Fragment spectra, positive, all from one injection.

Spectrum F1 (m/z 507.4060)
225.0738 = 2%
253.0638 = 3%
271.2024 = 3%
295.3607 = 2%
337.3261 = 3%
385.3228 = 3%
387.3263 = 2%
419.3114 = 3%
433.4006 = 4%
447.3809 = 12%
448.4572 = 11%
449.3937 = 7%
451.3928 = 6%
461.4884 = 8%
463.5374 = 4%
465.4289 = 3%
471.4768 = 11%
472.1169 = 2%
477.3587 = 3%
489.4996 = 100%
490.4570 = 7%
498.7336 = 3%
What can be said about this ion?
Unassigned. It comes off at 2710 s.

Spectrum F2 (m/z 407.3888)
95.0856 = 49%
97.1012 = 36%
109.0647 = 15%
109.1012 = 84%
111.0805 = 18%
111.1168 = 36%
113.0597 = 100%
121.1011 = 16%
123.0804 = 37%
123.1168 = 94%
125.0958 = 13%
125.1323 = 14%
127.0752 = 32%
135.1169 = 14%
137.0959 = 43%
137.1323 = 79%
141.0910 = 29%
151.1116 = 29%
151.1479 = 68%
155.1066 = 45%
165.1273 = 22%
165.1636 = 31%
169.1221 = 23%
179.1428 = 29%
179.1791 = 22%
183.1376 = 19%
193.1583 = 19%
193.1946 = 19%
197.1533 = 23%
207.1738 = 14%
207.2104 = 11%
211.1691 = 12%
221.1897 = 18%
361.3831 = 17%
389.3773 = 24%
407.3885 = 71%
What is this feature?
The ion is C27H51O2+. It comes off at 2767 s.
Peak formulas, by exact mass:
- 95.0856 = C7H11+
- 97.1012 = C7H13+
- 109.0647 = C7H9O+
- 109.1012 = C8H13+
- 111.0805 = C7H11O+
- 111.1168 = C8H15+
- 113.0597 = C6H9O2+
- 121.1011 = C9H13+
- 123.0804 = C8H11O+
- 123.1168 = C9H15+
- 125.0958 = C8H13O+
- 125.1323 = C9H17+
- 127.0752 = C7H11O2+
- 135.1169 = C10H15+
- 137.0959 = C9H13O+
- 137.1323 = C10H17+
- 141.0910 = C8H13O2+
- 151.1116 = C10H15O+
- 151.1479 = C11H19+
- 155.1066 = C9H15O2+
- 165.1273 = C11H17O+
- 165.1636 = C12H21+
- 169.1221 = C10H17O2+
- 179.1428 = C12H19O+
- 179.1791 = C13H23+
- 183.1376 = C11H19O2+
- 193.1583 = C13H21O+
- 193.1946 = C14H25+
- 197.1533 = C12H21O2+
- 207.1738 = C14H23O+
- 207.2104 = C15H27+
- 211.1691 = C13H23O2+
- 221.1897 = C15H25O+
- 361.3831 = C26H49+ loss of CH2O2
- 389.3773 = C27H49O+ loss of H2O
- 407.3885 = C27H51O2+ (precursor)

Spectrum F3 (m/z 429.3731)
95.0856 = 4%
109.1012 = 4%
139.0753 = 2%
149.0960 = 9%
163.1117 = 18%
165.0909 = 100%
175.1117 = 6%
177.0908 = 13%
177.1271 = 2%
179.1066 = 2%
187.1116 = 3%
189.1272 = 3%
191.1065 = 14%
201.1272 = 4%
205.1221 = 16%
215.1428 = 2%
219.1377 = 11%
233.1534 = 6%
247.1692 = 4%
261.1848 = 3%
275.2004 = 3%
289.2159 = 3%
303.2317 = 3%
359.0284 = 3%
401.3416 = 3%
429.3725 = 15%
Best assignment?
The ion is C29H49O2+. It comes off at 2774 s.
Peak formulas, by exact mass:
- 149.0960 = C10H13O+
- 163.1117 = C11H15O+
- 165.0909 = C10H13O2+
- 175.1117 = C12H15O+
- 177.0908 = C11H13O2+
- 191.1065 = C12H15O2+
- 201.1272 = C14H17O+
- 205.1221 = C13H17O2+
- 219.1377 = C14H19O2+
- 233.1534 = C15H21O2+
- 429.3725 = C29H49O2+ (precursor)

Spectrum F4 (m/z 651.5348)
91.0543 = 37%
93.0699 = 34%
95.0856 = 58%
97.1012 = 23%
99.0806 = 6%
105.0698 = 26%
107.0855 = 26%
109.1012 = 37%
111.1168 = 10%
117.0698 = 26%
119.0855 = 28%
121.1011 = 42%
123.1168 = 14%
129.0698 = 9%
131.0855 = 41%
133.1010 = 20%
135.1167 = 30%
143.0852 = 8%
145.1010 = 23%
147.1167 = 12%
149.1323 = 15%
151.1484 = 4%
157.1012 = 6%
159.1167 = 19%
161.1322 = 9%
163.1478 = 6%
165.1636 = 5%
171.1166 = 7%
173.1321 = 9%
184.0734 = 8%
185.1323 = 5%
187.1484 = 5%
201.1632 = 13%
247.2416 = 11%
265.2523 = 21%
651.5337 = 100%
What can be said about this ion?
C43H71O4+; most likely C43H72O5 as [M+H-H2O]+. No structure assigned. Class: Glycerolipids. It comes off at 2788 s.
Peak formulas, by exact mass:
- 91.0543 = C7H7+
- 93.0699 = C7H9+
- 95.0856 = C7H11+
- 97.1012 = C7H13+
- 99.0806 = C6H11O+
- 105.0698 = C8H9+
- 107.0855 = C8H11+
- 109.1012 = C8H13+
- 111.1168 = C8H15+
- 117.0698 = C9H9+
- 119.0855 = C9H11+
- 121.1011 = C9H13+
- 123.1168 = C9H15+
- 129.0698 = C10H9+
- 131.0855 = C10H11+
- 133.1010 = C10H13+
- 135.1167 = C10H15+
- 143.0852 = C11H11+
- 145.1010 = C11H13+
- 147.1167 = C11H15+
- 149.1323 = C11H17+
- 151.1484 = C11H19+
- 157.1012 = C12H13+
- 159.1167 = C12H15+
- 161.1322 = C12H17+
- 163.1478 = C12H19+
- 165.1636 = C12H21+
- 171.1166 = C13H15+
- 173.1321 = C13H17+
- 184.0734 = C9H12O4+•
- 185.1323 = C14H17+
- 187.1484 = C14H19+
- 201.1632 = C15H21+
- 247.2416 = C18H31+
- 265.2523 = C18H33O+
- 651.5337 = C43H71O4+ (precursor)

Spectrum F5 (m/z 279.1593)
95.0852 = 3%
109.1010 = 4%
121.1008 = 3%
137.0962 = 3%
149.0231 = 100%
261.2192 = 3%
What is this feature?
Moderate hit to Dibutyl phthalate, CCCCOC(=O)c1ccccc1C(=O)OCCCC; C16H22O4 as [M+H]+. The formula is firmer than the structure. It comes off at 2797 s.
Peak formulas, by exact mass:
- 95.0852 = C7H11+
- 109.1010 = C8H13+
- 121.1008 = C9H13+
- 137.0962 = C9H13O+
- 149.0231 = C8H5O3+

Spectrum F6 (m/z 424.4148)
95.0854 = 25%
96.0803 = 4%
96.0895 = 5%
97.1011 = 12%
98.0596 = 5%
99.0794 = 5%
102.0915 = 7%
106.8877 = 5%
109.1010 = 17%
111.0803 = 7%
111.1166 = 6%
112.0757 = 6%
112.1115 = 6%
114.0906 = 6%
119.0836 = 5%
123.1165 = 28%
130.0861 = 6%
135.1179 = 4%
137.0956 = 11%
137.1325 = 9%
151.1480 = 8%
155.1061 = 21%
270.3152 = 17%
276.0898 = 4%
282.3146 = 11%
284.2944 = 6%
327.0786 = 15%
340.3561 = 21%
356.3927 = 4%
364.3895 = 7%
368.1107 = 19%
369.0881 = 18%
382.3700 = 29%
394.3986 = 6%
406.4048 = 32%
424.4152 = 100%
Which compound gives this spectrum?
Tentative composition C27H54NO2+. Another ion of the same compound would help confirm this. It comes off at 2833 s.
Peak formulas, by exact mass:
- 95.0854 = C7H11+
- 97.1011 = C7H13+
- 99.0794 = C6H11O+
- 109.1010 = C8H13+
- 111.0803 = C7H11O+
- 111.1166 = C8H15+
- 123.1165 = C9H15+
- 137.0956 = C9H13O+
- 137.1325 = C10H17+
- 151.1480 = C11H19+
- 155.1061 = C9H15O2+
- 270.3152 = C18H40N+
- 282.3146 = C19H40N+
- 284.2944 = C18H38NO+
- 340.3561 = C22H46NO+ loss of C5H8O
- 382.3700 = C24H48NO2+ loss of C3H6
- 406.4048 = C27H52NO+ loss of H2O
- 424.4152 = C27H54NO2+ (precursor)

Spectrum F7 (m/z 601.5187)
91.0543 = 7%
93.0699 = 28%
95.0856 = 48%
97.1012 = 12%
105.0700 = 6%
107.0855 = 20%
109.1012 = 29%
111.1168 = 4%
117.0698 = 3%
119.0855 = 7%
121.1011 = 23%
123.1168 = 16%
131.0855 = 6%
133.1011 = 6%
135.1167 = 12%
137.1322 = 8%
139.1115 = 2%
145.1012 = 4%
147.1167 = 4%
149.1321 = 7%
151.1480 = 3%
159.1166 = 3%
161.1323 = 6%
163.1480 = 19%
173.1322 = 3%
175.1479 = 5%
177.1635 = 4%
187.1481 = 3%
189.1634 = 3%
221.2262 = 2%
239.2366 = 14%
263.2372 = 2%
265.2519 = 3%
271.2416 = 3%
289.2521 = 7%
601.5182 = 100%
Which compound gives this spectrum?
C39H69O4+; most likely C39H70O5 as [M+H-H2O]+. No structure assigned. It comes off at 2836 s.
Peak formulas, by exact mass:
- 91.0543 = C7H7+
- 93.0699 = C7H9+
- 95.0856 = C7H11+
- 97.1012 = C7H13+
- 105.0700 = C8H9+
- 107.0855 = C8H11+
- 109.1012 = C8H13+
- 111.1168 = C8H15+
- 117.0698 = C9H9+
- 119.0855 = C9H11+
- 121.1011 = C9H13+
- 123.1168 = C9H15+
- 131.0855 = C10H11+
- 133.1011 = C10H13+
- 135.1167 = C10H15+
- 137.1322 = C10H17+
- 139.1115 = C9H15O+
- 145.1012 = C11H13+
- 147.1167 = C11H15+
- 149.1321 = C11H17+
- 151.1480 = C11H19+
- 159.1166 = C12H15+
- 161.1323 = C12H17+
- 163.1480 = C12H19+
- 173.1322 = C13H17+
- 175.1479 = C13H19+
- 177.1635 = C13H21+
- 187.1481 = C14H19+
- 189.1634 = C14H21+
- 221.2262 = C16H29+
- 239.2366 = C16H31O+
- 263.2372 = C18H31O+
- 265.2519 = C18H33O+
- 271.2416 = C20H31+
- 289.2521 = C20H33O+
- 601.5182 = C39H69O4+ (precursor)

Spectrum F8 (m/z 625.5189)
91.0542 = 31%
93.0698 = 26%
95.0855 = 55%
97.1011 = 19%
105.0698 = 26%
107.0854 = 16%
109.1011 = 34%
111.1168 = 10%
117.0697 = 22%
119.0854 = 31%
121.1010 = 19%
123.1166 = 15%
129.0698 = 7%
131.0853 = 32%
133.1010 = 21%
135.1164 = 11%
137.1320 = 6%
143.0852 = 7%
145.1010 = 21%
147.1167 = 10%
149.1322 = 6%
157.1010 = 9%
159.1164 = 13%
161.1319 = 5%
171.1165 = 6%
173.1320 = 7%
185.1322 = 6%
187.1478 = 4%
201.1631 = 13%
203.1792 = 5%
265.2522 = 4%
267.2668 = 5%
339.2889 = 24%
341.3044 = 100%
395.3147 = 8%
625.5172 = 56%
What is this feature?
C41H69O4+; most likely C41H70O5 as [M+H-H2O]+. No structure assigned. Class: Glycerolipids. It comes off at 2851 s.
Peak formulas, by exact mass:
- 91.0542 = C7H7+
- 93.0698 = C7H9+
- 95.0855 = C7H11+
- 97.1011 = C7H13+
- 105.0698 = C8H9+
- 107.0854 = C8H11+
- 109.1011 = C8H13+
- 111.1168 = C8H15+
- 117.0697 = C9H9+
- 119.0854 = C9H11+
- 121.1010 = C9H13+
- 123.1166 = C9H15+
- 129.0698 = C10H9+
- 131.0853 = C10H11+
- 133.1010 = C10H13+
- 135.1164 = C10H15+
- 137.1320 = C10H17+
- 143.0852 = C11H11+
- 145.1010 = C11H13+
- 147.1167 = C11H15+
- 149.1322 = C11H17+
- 157.1010 = C12H13+
- 159.1164 = C12H15+
- 161.1319 = C12H17+
- 171.1165 = C13H15+
- 173.1320 = C13H17+
- 185.1322 = C14H17+
- 187.1478 = C14H19+
- 201.1631 = C15H21+
- 203.1792 = C15H23+
- 265.2522 = C18H33O+
- 267.2668 = C18H35O+
- 339.2889 = C21H39O3+
- 341.3044 = C21H41O3+
- 395.3147 = C24H43O4+
- 625.5172 = C41H69O4+ (precursor)

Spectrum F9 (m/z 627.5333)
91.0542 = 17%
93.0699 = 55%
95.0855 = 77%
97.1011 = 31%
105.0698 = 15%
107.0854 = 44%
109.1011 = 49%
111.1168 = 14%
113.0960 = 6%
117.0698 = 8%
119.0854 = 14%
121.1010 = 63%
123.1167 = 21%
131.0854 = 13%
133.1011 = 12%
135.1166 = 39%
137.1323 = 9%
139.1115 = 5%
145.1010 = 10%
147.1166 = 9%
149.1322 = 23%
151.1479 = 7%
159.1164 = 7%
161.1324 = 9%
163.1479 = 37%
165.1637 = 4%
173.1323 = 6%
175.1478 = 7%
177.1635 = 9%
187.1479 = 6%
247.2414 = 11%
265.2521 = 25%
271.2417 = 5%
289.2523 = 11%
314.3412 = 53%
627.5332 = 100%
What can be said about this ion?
C41H71O4+; most likely C41H72O5 as [M+H-H2O]+. No structure assigned. It comes off at 2861 s.
Peak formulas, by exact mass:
- 91.0542 = C7H7+
- 93.0699 = C7H9+
- 95.0855 = C7H11+
- 97.1011 = C7H13+
- 105.0698 = C8H9+
- 107.0854 = C8H11+
- 109.1011 = C8H13+
- 111.1168 = C8H15+
- 113.0960 = C7H13O+
- 117.0698 = C9H9+
- 119.0854 = C9H11+
- 121.1010 = C9H13+
- 123.1167 = C9H15+
- 131.0854 = C10H11+
- 133.1011 = C10H13+
- 135.1166 = C10H15+
- 137.1323 = C10H17+
- 139.1115 = C9H15O+
- 145.1010 = C11H13+
- 147.1166 = C11H15+
- 149.1322 = C11H17+
- 151.1479 = C11H19+
- 159.1164 = C12H15+
- 161.1324 = C12H17+
- 163.1479 = C12H19+
- 165.1637 = C12H21+
- 173.1323 = C13H17+
- 175.1478 = C13H19+
- 177.1635 = C13H21+
- 187.1479 = C14H19+
- 247.2414 = C18H31+
- 265.2521 = C18H33O+
- 271.2417 = C20H31+
- 289.2523 = C20H33O+
- 627.5332 = C41H71O4+ (precursor)

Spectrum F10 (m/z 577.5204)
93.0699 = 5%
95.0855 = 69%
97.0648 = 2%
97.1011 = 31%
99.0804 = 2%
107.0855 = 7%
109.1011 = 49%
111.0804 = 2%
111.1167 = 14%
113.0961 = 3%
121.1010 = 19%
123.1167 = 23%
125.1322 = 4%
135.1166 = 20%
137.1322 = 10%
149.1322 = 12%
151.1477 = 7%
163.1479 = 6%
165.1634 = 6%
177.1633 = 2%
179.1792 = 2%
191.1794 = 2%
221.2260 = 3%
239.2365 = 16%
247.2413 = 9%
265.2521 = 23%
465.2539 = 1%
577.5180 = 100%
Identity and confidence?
The ion is C37H69O4+. It comes off at 2914 s.
Peak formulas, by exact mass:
- 93.0699 = C7H9+
- 95.0855 = C7H11+
- 97.1011 = C7H13+
- 107.0855 = C8H11+
- 109.1011 = C8H13+
- 111.1167 = C8H15+
- 113.0961 = C7H13O+
- 121.1010 = C9H13+
- 123.1167 = C9H15+
- 125.1322 = C9H17+
- 135.1166 = C10H15+
- 137.1322 = C10H17+
- 149.1322 = C11H17+
- 151.1477 = C11H19+
- 163.1479 = C12H19+
- 165.1634 = C12H21+
- 221.2260 = C16H29+
- 239.2365 = C16H31O+
- 247.2413 = C18H31+
- 265.2521 = C18H33O+
- 577.5180 = C37H69O4+ (precursor)

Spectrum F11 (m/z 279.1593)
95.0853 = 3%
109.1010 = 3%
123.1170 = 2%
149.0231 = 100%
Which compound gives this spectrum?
[M+H]+ of C16H22O4. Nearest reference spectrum Dibutyl phthalate, CCCCOC(=O)c1ccccc1C(=O)OCCCC; the fit is partial, so an isomer is as likely. It comes off at 2922 s.
Peak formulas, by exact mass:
- 95.0853 = C7H11+
- 109.1010 = C8H13+
- 123.1170 = C9H15+
- 149.0231 = C8H5O3+

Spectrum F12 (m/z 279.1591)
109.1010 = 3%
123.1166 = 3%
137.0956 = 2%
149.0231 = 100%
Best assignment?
Neutral formula C16H22O4 ([M+H]+); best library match Dibutyl phthalate, SMILES CCCCOC(=O)c1ccccc1C(=O)OCCCC. Isomers are not excluded. It comes off at 2995 s.
Peak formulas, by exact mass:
- 109.1010 = C8H13+
- 123.1166 = C9H15+
- 137.0956 = C9H13O+
- 149.0231 = C8H5O3+

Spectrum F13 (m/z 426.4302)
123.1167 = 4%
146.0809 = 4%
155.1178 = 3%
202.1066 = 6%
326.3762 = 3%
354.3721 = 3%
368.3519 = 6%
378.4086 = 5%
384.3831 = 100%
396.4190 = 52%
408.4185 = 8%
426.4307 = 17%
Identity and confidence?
The ion is C27H56NO2+. It comes off at 2997 s.
Peak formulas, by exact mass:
- 123.1167 = C9H15+
- 368.3519 = C23H46NO2+ loss of C4H10
- 378.4086 = C26H52N+ loss of CH4O2
- 384.3831 = C24H50NO2+ loss of C3H6
- 396.4190 = C26H54NO+ loss of CH2O
- 408.4185 = C27H54NO+ loss of H2O
- 426.4307 = C27H56NO2+ (precursor)

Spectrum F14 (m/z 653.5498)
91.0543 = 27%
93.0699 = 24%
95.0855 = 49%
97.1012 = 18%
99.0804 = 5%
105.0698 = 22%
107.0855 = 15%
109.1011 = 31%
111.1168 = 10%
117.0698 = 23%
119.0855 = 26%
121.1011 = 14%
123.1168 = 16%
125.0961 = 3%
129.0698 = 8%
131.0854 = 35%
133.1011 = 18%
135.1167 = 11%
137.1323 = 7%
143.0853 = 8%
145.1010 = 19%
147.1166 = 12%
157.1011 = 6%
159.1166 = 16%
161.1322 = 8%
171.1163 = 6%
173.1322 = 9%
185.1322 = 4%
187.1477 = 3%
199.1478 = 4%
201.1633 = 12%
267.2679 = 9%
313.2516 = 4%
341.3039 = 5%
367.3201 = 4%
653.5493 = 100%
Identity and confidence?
The ion is C43H73O4+. It comes off at 3034 s.
Peak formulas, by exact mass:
- 91.0543 = C7H7+
- 93.0699 = C7H9+
- 95.0855 = C7H11+
- 97.1012 = C7H13+
- 99.0804 = C6H11O+
- 105.0698 = C8H9+
- 107.0855 = C8H11+
- 109.1011 = C8H13+
- 111.1168 = C8H15+
- 117.0698 = C9H9+
- 119.0855 = C9H11+
- 121.1011 = C9H13+
- 123.1168 = C9H15+
- 125.0961 = C8H13O+
- 129.0698 = C10H9+
- 131.0854 = C10H11+
- 133.1011 = C10H13+
- 135.1167 = C10H15+
- 137.1323 = C10H17+
- 143.0853 = C11H11+
- 145.1010 = C11H13+
- 147.1166 = C11H15+
- 157.1011 = C12H13+
- 159.1166 = C12H15+
- 161.1322 = C12H17+
- 171.1163 = C13H15+
- 173.1322 = C13H17+
- 185.1322 = C14H17+
- 187.1477 = C14H19+
- 199.1478 = C15H19+
- 201.1633 = C15H21+
- 267.2679 = C18H35O+
- 313.2516 = C22H33O+
- 341.3039 = C21H41O3+
- 367.3201 = C23H43O3+
- 653.5493 = C43H73O4+ (precursor)

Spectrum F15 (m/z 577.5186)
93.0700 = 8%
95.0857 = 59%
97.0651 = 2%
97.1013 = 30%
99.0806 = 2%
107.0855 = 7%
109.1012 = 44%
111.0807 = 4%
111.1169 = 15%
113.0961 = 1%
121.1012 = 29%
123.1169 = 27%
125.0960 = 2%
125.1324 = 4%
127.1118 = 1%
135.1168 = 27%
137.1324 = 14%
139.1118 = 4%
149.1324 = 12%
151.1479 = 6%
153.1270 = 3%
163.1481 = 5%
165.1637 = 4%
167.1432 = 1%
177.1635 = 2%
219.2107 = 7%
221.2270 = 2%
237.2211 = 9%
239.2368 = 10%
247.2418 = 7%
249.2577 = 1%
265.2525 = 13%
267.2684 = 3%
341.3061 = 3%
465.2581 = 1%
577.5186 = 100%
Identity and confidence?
The ion is C37H69O4+. It comes off at 3054 s.
Peak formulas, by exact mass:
- 93.0700 = C7H9+
- 95.0857 = C7H11+
- 97.1013 = C7H13+
- 99.0806 = C6H11O+
- 107.0855 = C8H11+
- 109.1012 = C8H13+
- 111.0807 = C7H11O+
- 111.1169 = C8H15+
- 121.1012 = C9H13+
- 123.1169 = C9H15+
- 125.1324 = C9H17+
- 135.1168 = C10H15+
- 137.1324 = C10H17+
- 139.1118 = C9H15O+
- 149.1324 = C11H17+
- 151.1479 = C11H19+
- 153.1270 = C10H17O+
- 163.1481 = C12H19+
- 165.1637 = C12H21+
- 219.2107 = C16H27+
- 237.2211 = C16H29O+
- 239.2368 = C16H31O+
- 247.2418 = C18H31+
- 265.2525 = C18H33O+
- 267.2684 = C18H35O+
- 341.3061 = C21H41O3+
- 577.5186 = C37H69O4+ (precursor)

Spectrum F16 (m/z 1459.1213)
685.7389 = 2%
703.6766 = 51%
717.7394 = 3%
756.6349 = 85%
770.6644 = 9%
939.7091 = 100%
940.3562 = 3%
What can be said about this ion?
No confident match or formula. It comes off at 3057 s.

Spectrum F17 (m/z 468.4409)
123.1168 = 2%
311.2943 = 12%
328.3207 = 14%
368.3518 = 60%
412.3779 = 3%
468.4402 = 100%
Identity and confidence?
C29H58NO3+; most likely C29H57NO3 as [M+H]+. No structure assigned. It comes off at 3060 s.
Peak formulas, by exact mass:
- 311.2943 = C20H39O2+
- 328.3207 = C20H42NO2+
- 368.3518 = C23H46NO2+
- 412.3779 = C25H50NO3+ loss of C4H8
- 468.4402 = C29H58NO3+ (precursor)
Chance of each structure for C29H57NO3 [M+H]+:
- 0.51 CCCCCCCCCCCCCCCCCC(=O)OCCN1C(C)(C)CC(O)CC1(C)C
- 0.49 other

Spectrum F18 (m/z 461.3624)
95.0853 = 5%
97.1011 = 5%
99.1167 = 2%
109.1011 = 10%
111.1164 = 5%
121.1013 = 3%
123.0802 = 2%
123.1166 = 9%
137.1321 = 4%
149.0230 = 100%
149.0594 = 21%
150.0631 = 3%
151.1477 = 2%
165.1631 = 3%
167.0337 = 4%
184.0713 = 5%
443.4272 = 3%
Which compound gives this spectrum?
The ion is C29H49O4+. Class: Benzene and substituted derivatives. It comes off at 3068 s.
Peak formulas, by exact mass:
- 95.0853 = C7H11+
- 97.1011 = C7H13+
- 109.1011 = C8H13+
- 111.1164 = C8H15+
- 123.1166 = C9H15+
- 137.1321 = C10H17+
- 149.0230 = C8H5O3+
- 149.0594 = C9H9O2+

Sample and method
Sample origin: Homo sapiens
Instrument: LTQ Orbitrap Velos
Time: 36 h
Material: primary lung fibroblasts
Method: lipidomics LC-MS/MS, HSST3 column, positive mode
Treatment: mock infection (control)
Project: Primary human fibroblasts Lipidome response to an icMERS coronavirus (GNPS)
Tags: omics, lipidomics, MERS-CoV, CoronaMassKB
